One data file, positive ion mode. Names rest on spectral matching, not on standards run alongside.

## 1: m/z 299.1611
	55.0545 ... 27 C4H7+
	57.0703 ... 100 C4H9+
	59.0495 ... 7 C3H7O+
	71.0859 ... 15
	83.0854 ... 43 C6H11+
	95.0852 ... 9
	98.9839 ... 11 H4O4P+
	101.0962 ... 70 C6H13O+ (C6H15O5P lost)
	158.1900 ... 11
	186.2217 ... 11
	191.0575 ... 7
	199.0728 ... 56 C6H16O5P+ (C6H12O lost)
	267.7140 ... 7
	282.2781 ... 8
Interpretation: [M+H]+ of C12H27O6P. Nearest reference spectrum Bis(2-butoxyethyl) hydrogen phosphate, CCCCOCCOP(=O)(O)OCCOCCCC; the fit is partial, so an isomer is as likely. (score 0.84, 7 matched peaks). RT = 10.6 min

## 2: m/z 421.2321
	146.9814 ... 47 C2H5NaO4P+
	155.0104 ... 2
	203.0440 ... 9 C6H13NaO4P+
	221.0550 ... 16 C6H15NaO5P+
	321.1434 ... 31 C12H27NaO6P+ (C6H12O lost)
	421.2322 ... 100 precursor
Interpretation: Likely formula C18H39O7P ([M+Na]+, ion C18H39NaO7P+). Class: Organic phosphoric acids and derivatives. Estimated probability 1.00. RT = 10.6 min.
Ranked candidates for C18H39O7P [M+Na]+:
Tri(butoxyethyl)phosphate, CCCCOCCOP(=O)(OCCOCCCC)OCCOCCCC, p=0.10
not listed, p=0.90

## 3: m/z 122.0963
	72.9373 ... 1
	94.0648 ... 1 C6H8N+ (C2H4 lost)
	107.0727 ... 11 C7H9N+•
	122.0962 ... 100 precursor
Interpretation: Likely formula C8H11N ([M+H]+, ion C8H12N+). Estimated probability 0.98. RT = 11.3 min.
Ranked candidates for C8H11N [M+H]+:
N,N-Dimethylaniline, CN(C)c1ccccc1, p=0.48
2,4,6-Trimethylpyridine, Cc1cc(C)nc(C)c1, p=0.08
2-Ethyl-5-methylpyridine, CCc1ccc(C)cn1, p=0.07
not listed, p=0.37

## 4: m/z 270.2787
	57.0704 ... 22 C4H9+
	71.0857 ... 19 C5H11+ (C12H25NO lost)
	86.9521 ... 4
	115.9145 ... 5
	152.0684 ... 6
	158.1541 ... 24 C9H20NO+ (C8H16 lost)
	215.8142 ... 6
	241.8103 ... 5
	270.2782 ... 100 precursor
Interpretation: Likely formula C17H35NO ([M+H]+, ion C17H36NO+). Estimated probability 0.94. RT = 10.8 min.
Ranked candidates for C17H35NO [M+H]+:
N,N-bis(2-ethylhexyl)formamide, CCCCC(CC)CN(C=O)CC(CC)CCCC, p=0.17
N,N-dioctylformamide, CCCCCCCCN(C=O)CCCCCCCC, p=0.06
N-octylnonanamide, CCCCCCCCNC(=O)CCCCCCCC, p=0.04
not listed, p=0.73

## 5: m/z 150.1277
	54.9188 ... 2
	91.0545 ... 13 C7H7+ (C3H9N lost)
	109.0760 ... 5
	110.0844 ... 3
	150.1276 ... 100 precursor
Interpretation: Composition C10H16N+; not identified further. Class: Benzene and substituted derivatives. Estimated probability 1.00. RT = 13.7 min

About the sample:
MS platform: Q Exactive
This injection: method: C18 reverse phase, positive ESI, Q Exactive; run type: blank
Study: ABX 3D Mouse Plates 17-21
Tags: Antibiotics, mouse models
